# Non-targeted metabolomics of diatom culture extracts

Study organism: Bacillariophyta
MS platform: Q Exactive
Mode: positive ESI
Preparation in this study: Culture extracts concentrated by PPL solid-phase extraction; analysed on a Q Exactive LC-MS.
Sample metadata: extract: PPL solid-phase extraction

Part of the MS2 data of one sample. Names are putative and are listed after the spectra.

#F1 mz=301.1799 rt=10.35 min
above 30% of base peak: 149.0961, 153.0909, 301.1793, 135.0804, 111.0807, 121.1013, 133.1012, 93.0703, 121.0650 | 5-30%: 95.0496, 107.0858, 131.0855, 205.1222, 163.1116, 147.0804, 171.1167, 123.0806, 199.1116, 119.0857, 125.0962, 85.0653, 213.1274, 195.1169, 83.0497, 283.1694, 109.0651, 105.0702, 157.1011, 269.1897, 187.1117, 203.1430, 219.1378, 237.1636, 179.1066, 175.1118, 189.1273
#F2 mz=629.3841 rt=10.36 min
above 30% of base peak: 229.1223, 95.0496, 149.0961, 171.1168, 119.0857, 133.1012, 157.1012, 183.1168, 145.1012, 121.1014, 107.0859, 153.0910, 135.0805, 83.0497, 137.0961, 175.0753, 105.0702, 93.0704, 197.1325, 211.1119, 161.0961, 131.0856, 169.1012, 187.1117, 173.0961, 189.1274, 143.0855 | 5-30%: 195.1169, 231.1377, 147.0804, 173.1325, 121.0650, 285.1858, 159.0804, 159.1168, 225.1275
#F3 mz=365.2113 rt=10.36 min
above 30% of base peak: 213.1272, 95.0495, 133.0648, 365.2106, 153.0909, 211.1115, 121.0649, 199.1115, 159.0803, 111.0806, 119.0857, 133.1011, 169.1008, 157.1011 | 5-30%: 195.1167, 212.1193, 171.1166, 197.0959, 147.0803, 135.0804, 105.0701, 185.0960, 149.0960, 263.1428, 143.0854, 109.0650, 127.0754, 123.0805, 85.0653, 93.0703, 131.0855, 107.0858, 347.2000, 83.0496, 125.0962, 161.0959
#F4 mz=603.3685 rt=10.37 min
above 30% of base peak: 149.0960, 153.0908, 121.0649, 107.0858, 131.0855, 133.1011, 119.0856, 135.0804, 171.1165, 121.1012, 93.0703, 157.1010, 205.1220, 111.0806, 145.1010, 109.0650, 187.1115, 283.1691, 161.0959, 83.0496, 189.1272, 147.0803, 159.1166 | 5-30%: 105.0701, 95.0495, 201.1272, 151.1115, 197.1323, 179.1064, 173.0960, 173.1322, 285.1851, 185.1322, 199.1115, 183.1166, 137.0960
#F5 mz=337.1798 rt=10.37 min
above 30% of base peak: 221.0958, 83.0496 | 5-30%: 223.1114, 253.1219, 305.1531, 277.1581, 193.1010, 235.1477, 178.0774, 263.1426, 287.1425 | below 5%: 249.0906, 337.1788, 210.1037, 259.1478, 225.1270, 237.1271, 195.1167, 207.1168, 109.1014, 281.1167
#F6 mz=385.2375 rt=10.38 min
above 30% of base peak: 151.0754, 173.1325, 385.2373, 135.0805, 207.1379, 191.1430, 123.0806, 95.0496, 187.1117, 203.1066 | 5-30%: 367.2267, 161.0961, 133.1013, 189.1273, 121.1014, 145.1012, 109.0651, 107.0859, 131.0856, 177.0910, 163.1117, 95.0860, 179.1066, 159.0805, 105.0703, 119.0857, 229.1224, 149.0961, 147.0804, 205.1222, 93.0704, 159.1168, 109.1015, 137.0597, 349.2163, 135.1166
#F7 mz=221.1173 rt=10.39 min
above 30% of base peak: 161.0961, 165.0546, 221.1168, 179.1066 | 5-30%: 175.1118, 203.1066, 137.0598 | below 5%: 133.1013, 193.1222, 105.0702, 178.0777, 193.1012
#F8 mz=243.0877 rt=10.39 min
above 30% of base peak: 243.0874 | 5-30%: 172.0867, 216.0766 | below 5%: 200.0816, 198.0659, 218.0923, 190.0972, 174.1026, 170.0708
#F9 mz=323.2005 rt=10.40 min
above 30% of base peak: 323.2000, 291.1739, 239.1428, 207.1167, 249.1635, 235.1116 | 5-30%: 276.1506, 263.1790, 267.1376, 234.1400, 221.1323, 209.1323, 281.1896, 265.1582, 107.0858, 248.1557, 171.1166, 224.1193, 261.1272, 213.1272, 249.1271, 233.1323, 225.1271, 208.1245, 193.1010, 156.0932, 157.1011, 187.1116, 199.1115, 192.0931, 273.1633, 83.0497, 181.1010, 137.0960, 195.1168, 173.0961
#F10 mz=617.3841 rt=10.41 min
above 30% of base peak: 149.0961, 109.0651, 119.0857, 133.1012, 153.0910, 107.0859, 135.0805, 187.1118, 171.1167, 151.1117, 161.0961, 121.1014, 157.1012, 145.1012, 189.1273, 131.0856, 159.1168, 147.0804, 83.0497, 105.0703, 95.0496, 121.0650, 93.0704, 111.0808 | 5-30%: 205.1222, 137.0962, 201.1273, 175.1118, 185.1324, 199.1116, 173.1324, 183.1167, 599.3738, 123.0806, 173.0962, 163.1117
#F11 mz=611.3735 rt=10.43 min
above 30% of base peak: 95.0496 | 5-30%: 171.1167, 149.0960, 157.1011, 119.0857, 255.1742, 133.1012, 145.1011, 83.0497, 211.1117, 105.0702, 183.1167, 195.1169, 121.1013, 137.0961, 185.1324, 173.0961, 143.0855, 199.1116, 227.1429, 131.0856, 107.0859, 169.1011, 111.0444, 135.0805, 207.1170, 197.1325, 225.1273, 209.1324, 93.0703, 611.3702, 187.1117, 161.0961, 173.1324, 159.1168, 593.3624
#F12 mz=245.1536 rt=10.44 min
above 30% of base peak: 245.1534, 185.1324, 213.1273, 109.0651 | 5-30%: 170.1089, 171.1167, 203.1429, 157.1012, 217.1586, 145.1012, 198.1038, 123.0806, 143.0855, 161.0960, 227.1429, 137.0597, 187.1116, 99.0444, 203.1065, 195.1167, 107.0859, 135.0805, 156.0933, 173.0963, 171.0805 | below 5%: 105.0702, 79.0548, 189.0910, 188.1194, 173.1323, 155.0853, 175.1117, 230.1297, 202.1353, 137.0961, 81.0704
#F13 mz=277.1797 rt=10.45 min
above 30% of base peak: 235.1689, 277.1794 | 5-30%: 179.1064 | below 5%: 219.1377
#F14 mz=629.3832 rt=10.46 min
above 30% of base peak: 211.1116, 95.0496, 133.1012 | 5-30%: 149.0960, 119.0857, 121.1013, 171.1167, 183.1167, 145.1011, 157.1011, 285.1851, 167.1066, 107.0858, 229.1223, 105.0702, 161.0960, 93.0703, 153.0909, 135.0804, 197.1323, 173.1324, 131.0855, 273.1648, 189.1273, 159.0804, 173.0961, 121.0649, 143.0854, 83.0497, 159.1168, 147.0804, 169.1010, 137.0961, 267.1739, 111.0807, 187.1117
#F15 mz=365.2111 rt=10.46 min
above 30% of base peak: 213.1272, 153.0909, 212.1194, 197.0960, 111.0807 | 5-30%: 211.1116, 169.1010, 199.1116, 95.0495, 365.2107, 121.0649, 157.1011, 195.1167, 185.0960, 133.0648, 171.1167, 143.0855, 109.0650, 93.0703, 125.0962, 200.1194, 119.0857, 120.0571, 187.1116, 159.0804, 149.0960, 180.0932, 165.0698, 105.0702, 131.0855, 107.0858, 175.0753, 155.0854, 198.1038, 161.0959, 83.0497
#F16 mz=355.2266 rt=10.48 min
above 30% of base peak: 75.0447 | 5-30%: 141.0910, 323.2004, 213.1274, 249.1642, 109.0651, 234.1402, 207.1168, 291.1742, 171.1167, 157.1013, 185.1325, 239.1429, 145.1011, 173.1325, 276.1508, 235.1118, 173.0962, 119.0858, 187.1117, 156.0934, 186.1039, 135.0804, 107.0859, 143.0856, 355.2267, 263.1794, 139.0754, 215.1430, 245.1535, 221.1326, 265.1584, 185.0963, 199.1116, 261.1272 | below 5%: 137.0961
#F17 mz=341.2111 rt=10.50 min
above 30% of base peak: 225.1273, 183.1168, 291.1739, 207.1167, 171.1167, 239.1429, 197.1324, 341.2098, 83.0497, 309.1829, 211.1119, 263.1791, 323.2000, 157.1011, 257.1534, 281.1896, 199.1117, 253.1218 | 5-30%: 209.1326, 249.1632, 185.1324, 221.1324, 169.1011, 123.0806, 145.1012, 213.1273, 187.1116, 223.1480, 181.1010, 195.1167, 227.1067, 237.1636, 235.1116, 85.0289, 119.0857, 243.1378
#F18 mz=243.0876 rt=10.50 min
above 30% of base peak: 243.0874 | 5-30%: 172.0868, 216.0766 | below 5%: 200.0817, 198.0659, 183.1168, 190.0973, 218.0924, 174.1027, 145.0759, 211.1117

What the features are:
F1 (301.1799): Composition C19H25O3+; not identified further. (p = 1.00).
Peaks: m/z 83.0497 C5H7O+; m/z 85.0653 C5H9O+; m/z 93.0703 C7H9+; m/z 95.0496 C6H7O+; m/z 105.0702 C8H9+; m/z 107.0858 C8H11+; m/z 109.0651 C7H9O+; m/z 111.0807 C7H11O+; m/z 119.0857 C9H11+; m/z 121.0650 C8H9O+; m/z 125.0962 C8H13O+; m/z 131.0855 C10H11+; m/z 147.0804 C10H11O+; m/z 153.0909 C9H13O2+; m/z 157.1011 C12H13+; m/z 163.1116 C11H15O+; m/z 171.1167 C13H15+; m/z 175.1118 C12H15O+; m/z 179.1066 C11H15O2+; m/z 187.1117 C13H15O+; m/z 189.1273 C13H17O+; m/z 195.1169 C15H15+; m/z 199.1116 C14H15O+; m/z 203.1430 C14H19O+ loss of C5H6O2; m/z 205.1222 C13H17O2+ loss of C6H8O; m/z 213.1274 C15H17O+ loss of C4H8O2; m/z 219.1378 C14H19O2+ loss of C5H6O; m/z 237.1636 C18H21+ loss of CH2O2 + H2O; m/z 283.1694 C19H23O2+ loss of H2O; m/z 301.1793 C19H25O3+ (precursor)
F2 (629.3841): Composition C40H53O6+; not identified further. Likely class: Prenol lipids.
Peaks: m/z 83.0497 C5H7O+; m/z 93.0704 C7H9+; m/z 95.0496 C6H7O+; m/z 105.0702 C8H9+; m/z 107.0859 C8H11+; m/z 119.0857 C9H11+; m/z 121.0650 C8H9O+; m/z 131.0856 C10H11+; m/z 137.0961 C9H13O+; m/z 143.0855 C11H11+; m/z 147.0804 C10H11O+; m/z 153.0910 C9H13O2+; m/z 157.1012 C12H13+; m/z 159.0804 C11H11O+; m/z 159.1168 C12H15+; m/z 161.0961 C11H13O+; m/z 169.1012 C13H13+; m/z 171.1168 C13H15+; m/z 173.0961 C12H13O+; m/z 173.1325 C13H17+; m/z 175.0753 C11H11O2+; m/z 183.1168 C14H15+; m/z 187.1117 C13H15O+; m/z 189.1274 C13H17O+; m/z 195.1169 C15H15+; m/z 197.1325 C15H17+; m/z 211.1119 C15H15O+; m/z 225.1275 C16H17O+; m/z 229.1223 C15H17O2+; m/z 231.1377 C15H19O2+; m/z 285.1858 C19H25O2+
F3 (365.2113): Composition C24H29O3+; not identified further.
Peaks: m/z 83.0496 C5H7O+; m/z 85.0653 C5H9O+; m/z 93.0703 C7H9+; m/z 95.0495 C6H7O+; m/z 105.0701 C8H9+; m/z 107.0858 C8H11+; m/z 109.0650 C7H9O+; m/z 111.0806 C7H11O+; m/z 119.0857 C9H11+; m/z 121.0649 C8H9O+; m/z 125.0962 C8H13O+; m/z 127.0754 C7H11O2+; m/z 131.0855 C10H11+; m/z 133.0648 C9H9O+; m/z 143.0854 C11H11+; m/z 147.0803 C10H11O+; m/z 153.0909 C9H13O2+; m/z 157.1011 C12H13+; m/z 159.0803 C11H11O+; m/z 161.0959 C11H13O+; m/z 169.1008 C13H13+; m/z 171.1166 C13H15+; m/z 185.0960 C13H13O+; m/z 195.1167 C15H15+; m/z 197.0959 C14H13O+; m/z 199.1115 C14H15O+; m/z 211.1115 C15H15O+; m/z 212.1193 C15H16O+•; m/z 213.1272 C15H17O+; m/z 263.1428 C19H19O+; m/z 347.2000 C24H27O2+ loss of H2O; m/z 365.2106 C24H29O3+ (precursor)
F4 (603.3685): Formula only (level 4): C38H50O6, [M+H]+.
Peaks: m/z 83.0496 C5H7O+; m/z 93.0703 C7H9+; m/z 95.0495 C6H7O+; m/z 105.0701 C8H9+; m/z 107.0858 C8H11+; m/z 109.0650 C7H9O+; m/z 111.0806 C7H11O+; m/z 119.0856 C9H11+; m/z 121.0649 C8H9O+; m/z 131.0855 C10H11+; m/z 137.0960 C9H13O+; m/z 147.0803 C10H11O+; m/z 151.1115 C10H15O+; m/z 153.0908 C9H13O2+; m/z 157.1010 C12H13+; m/z 159.1166 C12H15+; m/z 161.0959 C11H13O+; m/z 171.1165 C13H15+; m/z 173.0960 C12H13O+; m/z 173.1322 C13H17+; m/z 179.1064 C11H15O2+; m/z 183.1166 C14H15+; m/z 185.1322 C14H17+; m/z 187.1115 C13H15O+; m/z 189.1272 C13H17O+; m/z 197.1323 C15H17+; m/z 199.1115 C14H15O+; m/z 201.1272 C14H17O+; m/z 205.1220 C13H17O2+; m/z 283.1691 C19H23O2+; m/z 285.1851 C19H25O2+
F5 (337.1798): Composition C22H25O3+; not identified further. (p = 0.96).
Peaks: m/z 83.0496 C5H7O+; m/z 193.1010 C15H13+; m/z 221.0958 C16H13O+; m/z 223.1114 C16H15O+; m/z 235.1477 C18H19+; m/z 249.0906 C17H13O2+ loss of C5H12O; m/z 253.1219 C17H17O2+ loss of C5H8O; m/z 263.1426 C19H19O+ loss of C3H6O2; m/z 277.1581 C20H21O+ loss of C2H4O2; m/z 287.1425 C21H19O+ loss of CH6O2; m/z 305.1531 C21H21O2+ loss of CH4O; m/z 337.1788 C22H25O3+ (precursor)
F6 (385.2375): Composition C24H33O4+; not identified further.
Peaks: m/z 93.0704 C7H9+; m/z 95.0496 C6H7O+; m/z 95.0860 C7H11+; m/z 105.0703 C8H9+; m/z 107.0859 C8H11+; m/z 109.0651 C7H9O+; m/z 109.1015 C8H13+; m/z 119.0857 C9H11+; m/z 131.0856 C10H11+; m/z 135.1166 C10H15+; m/z 137.0597 C8H9O2+; m/z 147.0804 C10H11O+; m/z 151.0754 C9H11O2+; m/z 159.0805 C11H11O+; m/z 159.1168 C12H15+; m/z 161.0961 C11H13O+; m/z 163.1117 C11H15O+; m/z 173.1325 C13H17+; m/z 177.0910 C11H13O2+; m/z 179.1066 C11H15O2+; m/z 187.1117 C13H15O+; m/z 189.1273 C13H17O+; m/z 191.1430 C13H19O+; m/z 203.1066 C13H15O2+; m/z 205.1222 C13H17O2+; m/z 207.1379 C13H19O2+; m/z 229.1224 C15H17O2+; m/z 349.2163 C24H29O2+ loss of 2 H2O; m/z 367.2267 C24H31O3+ loss of H2O; m/z 385.2373 C24H33O4+ (precursor)
F7 (221.1173): Composition C13H17O3+; not identified further. (p = 1.00).
Peaks: m/z 137.0598 C8H9O2+ loss of C5H8O; m/z 161.0961 C11H13O+ loss of C2H4O2; m/z 165.0546 C9H9O3+ loss of C4H8; m/z 175.1118 C12H15O+ loss of CH2O2; m/z 179.1066 C11H15O2+ loss of C2H2O; m/z 203.1066 C13H15O2+ loss of H2O; m/z 221.1168 C13H17O3+ (precursor)
F8 (243.0877): Level 2: lumichrome | C12H10N4O2 | [M+H]+ | Cc1cc2nc3[nH]c(=O)[nH]c(=O)c3nc2cc1C.
Peaks: m/z 172.0867 C10H10N3+ loss of C2HNO2; m/z 198.0659 C11H8N3O+ loss of CH3NO; m/z 200.0816 C11H10N3O+ loss of HNCO; m/z 216.0766 C11H10N3O2+ loss of HCN; m/z 243.0874 C12H11N4O2+ (precursor)
F9 (323.2005): Composition C22H27O2+; not identified further.
Peaks: m/z 83.0497 C5H7O+; m/z 107.0858 C8H11+; m/z 137.0960 C9H13O+; m/z 156.0932 C12H12+•; m/z 157.1011 C12H13+; m/z 171.1166 C13H15+; m/z 173.0961 C12H13O+; m/z 181.1010 C14H13+; m/z 187.1116 C13H15O+; m/z 192.0931 C15H12+•; m/z 193.1010 C15H13+; m/z 195.1168 C15H15+; m/z 199.1115 C14H15O+; m/z 207.1167 C16H15+; m/z 208.1245 C16H16+•; m/z 209.1323 C16H17+; m/z 213.1272 C15H17O+; m/z 221.1323 C17H17+; m/z 224.1193 C16H16O+•; m/z 225.1271 C16H17O+ loss of C6H10O; m/z 233.1323 C18H17+ loss of C4H10O2; m/z 234.1400 C18H18+•; m/z 235.1116 C17H15O+ loss of C5H12O; m/z 239.1428 C17H19O+ loss of C5H8O; m/z 248.1557 C19H20+•; m/z 249.1271 C18H17O+ loss of C4H10O; m/z 249.1635 C19H21+ loss of C3H6O2; m/z 261.1272 C19H17O+ loss of C3H10O; m/z 263.1790 C20H23+ loss of C2H4O2; m/z 265.1582 C19H21O+ loss of C3H6O; m/z 267.1376 C18H19O2+ loss of C4H8; m/z 273.1633 C21H21+ loss of CH6O2; m/z 276.1506 C20H20O+•; m/z 281.1896 C20H25O+ loss of C2H2O; m/z 291.1739 C21H23O+ loss of CH4O; m/z 323.2000 C22H27O2+ (precursor)
F10 (617.3841): Best formula C39H52O6 as [M+H]+; not identified further.
Peaks: m/z 83.0497 C5H7O+; m/z 93.0704 C7H9+; m/z 95.0496 C6H7O+; m/z 105.0703 C8H9+; m/z 107.0859 C8H11+; m/z 109.0651 C7H9O+; m/z 111.0808 C7H11O+; m/z 119.0857 C9H11+; m/z 121.0650 C8H9O+; m/z 131.0856 C10H11+; m/z 137.0962 C9H13O+; m/z 147.0804 C10H11O+; m/z 151.1117 C10H15O+; m/z 153.0910 C9H13O2+; m/z 157.1012 C12H13+; m/z 159.1168 C12H15+; m/z 161.0961 C11H13O+; m/z 163.1117 C11H15O+; m/z 171.1167 C13H15+; m/z 173.0962 C12H13O+; m/z 173.1324 C13H17+; m/z 175.1118 C12H15O+; m/z 183.1167 C14H15+; m/z 185.1324 C14H17+; m/z 187.1118 C13H15O+; m/z 189.1273 C13H17O+; m/z 199.1116 C14H15O+; m/z 201.1273 C14H17O+; m/z 205.1222 C13H17O2+; m/z 599.3738 C39H51O5+ loss of H2O
F11 (611.3735): Composition C40H51O5+; not identified further. This ion alone may not settle the call. (p = 0.94).
Peaks: m/z 83.0497 C5H7O+; m/z 93.0703 C7H9+; m/z 95.0496 C6H7O+; m/z 105.0702 C8H9+; m/z 107.0859 C8H11+; m/z 111.0444 C6H7O2+; m/z 119.0857 C9H11+; m/z 131.0856 C10H11+; m/z 137.0961 C9H13O+; m/z 143.0855 C11H11+; m/z 157.1011 C12H13+; m/z 159.1168 C12H15+; m/z 161.0961 C11H13O+; m/z 169.1011 C13H13+; m/z 171.1167 C13H15+; m/z 173.0961 C12H13O+; m/z 173.1324 C13H17+; m/z 183.1167 C14H15+; m/z 185.1324 C14H17+; m/z 187.1117 C13H15O+; m/z 195.1169 C15H15+; m/z 197.1325 C15H17+; m/z 199.1116 C14H15O+; m/z 207.1170 C16H15+; m/z 209.1324 C16H17+; m/z 211.1117 C15H15O+; m/z 225.1273 C16H17O+; m/z 227.1429 C16H19O+; m/z 255.1742 C18H23O+; m/z 593.3624 C40H49O4+ loss of H2O; m/z 611.3702 C40H51O5+ (precursor)
F12 (245.1536): Composition C16H21O2+; not identified further.
Peaks: m/z 79.0548 C6H7+; m/z 81.0704 C6H9+; m/z 99.0444 C5H7O2+; m/z 105.0702 C8H9+; m/z 107.0859 C8H11+; m/z 109.0651 C7H9O+; m/z 137.0597 C8H9O2+; m/z 137.0961 C9H13O+; m/z 143.0855 C11H11+; m/z 155.0853 C12H11+ loss of C4H10O2; m/z 156.0933 C12H12+•; m/z 157.1012 C12H13+ loss of C4H8O2; m/z 161.0960 C11H13O+ loss of C5H8O; m/z 170.1089 C13H14+•; m/z 171.0805 C12H11O+ loss of C4H10O; m/z 171.1167 C13H15+ loss of C3H6O2; m/z 173.0963 C12H13O+ loss of C4H8O; m/z 173.1323 C13H17+ loss of C3H4O2; m/z 175.1117 C12H15O+ loss of C4H6O; m/z 185.1324 C14H17+ loss of C2H4O2; m/z 187.1116 C13H15O+ loss of C3H6O; m/z 189.0910 C12H13O2+ loss of C4H8; m/z 195.1167 C15H15+ loss of CH6O2; m/z 198.1038 C14H14O+•; m/z 203.1065 C13H15O2+ loss of C3H6; m/z 203.1429 C14H19O+ loss of C2H2O; m/z 213.1273 C15H17O+ loss of CH4O; m/z 217.1586 C15H21O+ loss of CO; m/z 227.1429 C16H19O+ loss of H2O; m/z 245.1534 C16H21O2+ (precursor)
F13 (277.1797): Composition C17H25O3+; not identified further. (p = 0.99).
Peaks: m/z 179.1064 C11H15O2+ loss of C6H10O; m/z 235.1689 C15H23O2+ loss of C2H2O; m/z 277.1794 C17H25O3+ (precursor)
F14 (629.3832): Composition C40H53O6+; not identified further. Likely class: Prenol lipids. (p = 0.97).
Peaks: m/z 83.0497 C5H7O+; m/z 93.0703 C7H9+; m/z 95.0496 C6H7O+; m/z 105.0702 C8H9+; m/z 107.0858 C8H11+; m/z 111.0807 C7H11O+; m/z 119.0857 C9H11+; m/z 121.0649 C8H9O+; m/z 131.0855 C10H11+; m/z 137.0961 C9H13O+; m/z 143.0854 C11H11+; m/z 147.0804 C10H11O+; m/z 153.0909 C9H13O2+; m/z 157.1011 C12H13+; m/z 159.0804 C11H11O+; m/z 159.1168 C12H15+; m/z 161.0960 C11H13O+; m/z 167.1066 C10H15O2+; m/z 169.1010 C13H13+; m/z 171.1167 C13H15+; m/z 173.0961 C12H13O+; m/z 173.1324 C13H17+; m/z 183.1167 C14H15+; m/z 187.1117 C13H15O+; m/z 189.1273 C13H17O+; m/z 197.1323 C15H17+; m/z 211.1116 C15H15O+; m/z 229.1223 C15H17O2+; m/z 267.1739 C19H23O+; m/z 273.1648 C21H21+; m/z 285.1851 C19H25O2+
F15 (365.2111): Composition C24H29O3+; not identified further. (p = 0.99).
Peaks: m/z 83.0497 C5H7O+; m/z 93.0703 C7H9+; m/z 95.0495 C6H7O+; m/z 105.0702 C8H9+; m/z 107.0858 C8H11+; m/z 109.0650 C7H9O+; m/z 111.0807 C7H11O+; m/z 119.0857 C9H11+; m/z 120.0571 C8H8O+•; m/z 121.0649 C8H9O+; m/z 125.0962 C8H13O+; m/z 131.0855 C10H11+; m/z 133.0648 C9H9O+; m/z 143.0855 C11H11+; m/z 153.0909 C9H13O2+; m/z 155.0854 C12H11+; m/z 157.1011 C12H13+; m/z 159.0804 C11H11O+; m/z 161.0959 C11H13O+; m/z 165.0698 C13H9+; m/z 169.1010 C13H13+; m/z 171.1167 C13H15+; m/z 175.0753 C11H11O2+; m/z 185.0960 C13H13O+; m/z 187.1116 C13H15O+; m/z 195.1167 C15H15+; m/z 197.0960 C14H13O+; m/z 199.1116 C14H15O+; m/z 200.1194 C14H16O+•; m/z 211.1116 C15H15O+; m/z 212.1194 C15H16O+•; m/z 213.1272 C15H17O+; m/z 365.2107 C24H29O3+ (precursor)
F16 (355.2266): Composition C23H31O3+; not identified further. (p = 0.97).
Peaks: m/z 75.0447 C3H7O2+; m/z 107.0859 C8H11+; m/z 109.0651 C7H9O+; m/z 119.0858 C9H11+; m/z 137.0961 C9H13O+; m/z 139.0754 C8H11O2+; m/z 141.0910 C8H13O2+; m/z 143.0856 C11H11+; m/z 157.1013 C12H13+; m/z 171.1167 C13H15+; m/z 173.0962 C12H13O+; m/z 173.1325 C13H17+; m/z 185.0963 C13H13O+; m/z 185.1325 C14H17+; m/z 187.1117 C13H15O+; m/z 199.1116 C14H15O+; m/z 207.1168 C16H15+; m/z 213.1274 C15H17O+; m/z 215.1430 C15H19O+; m/z 221.1326 C17H17+; m/z 234.1402 C18H18+•; m/z 239.1429 C17H19O+; m/z 245.1535 C16H21O2+; m/z 249.1642 C19H21+; m/z 263.1794 C20H23+ loss of C3H8O3; m/z 265.1584 C19H21O+ loss of C4H10O2; m/z 291.1742 C21H23O+ loss of C2H8O2; m/z 323.2004 C22H27O2+ loss of CH4O; m/z 355.2267 C23H31O3+ (precursor)
F17 (341.2111): Composition C22H29O3+; not identified further.
Peaks: m/z 83.0497 C5H7O+; m/z 85.0289 C4H5O2+; m/z 119.0857 C9H11+; m/z 157.1011 C12H13+; m/z 169.1011 C13H13+; m/z 171.1167 C13H15+; m/z 181.1010 C14H13+; m/z 183.1168 C14H15+; m/z 185.1324 C14H17+; m/z 187.1116 C13H15O+; m/z 195.1167 C15H15+; m/z 197.1324 C15H17+; m/z 199.1117 C14H15O+; m/z 207.1167 C16H15+; m/z 209.1326 C16H17+; m/z 211.1119 C15H15O+; m/z 213.1273 C15H17O+; m/z 221.1324 C17H17+; m/z 223.1480 C17H19+; m/z 225.1273 C16H17O+; m/z 227.1067 C15H15O2+; m/z 237.1636 C18H21+; m/z 239.1429 C17H19O+; m/z 243.1378 C16H19O2+ loss of C6H10O; m/z 249.1632 C19H21+ loss of C3H8O3; m/z 253.1218 C17H17O2+ loss of C5H12O; m/z 257.1534 C17H21O2+ loss of C5H8O; m/z 263.1791 C20H23+ loss of C2H6O3; m/z 281.1896 C20H25O+ loss of C2H4O2; m/z 291.1739 C21H23O+ loss of CH6O2; m/z 323.2000 C22H27O2+ loss of H2O; m/z 341.2098 C22H29O3+ (precursor)
F18 (243.0876): Level 2: lumichrome | C12H10N4O2 | [M+H]+ | c12nc3cc(C)c(C)cc3nc1[nH]c(=O)[nH]c2=O. Class: Pteridines and derivatives.
Peaks: m/z 172.0868 C10H10N3+ loss of C2HNO2; m/z 198.0659 C11H8N3O+ loss of CH3NO; m/z 200.0817 C11H10N3O+ loss of HNCO; m/z 216.0766 C11H10N3O2+ loss of HCN; m/z 243.0874 C12H11N4O2+ (precursor)
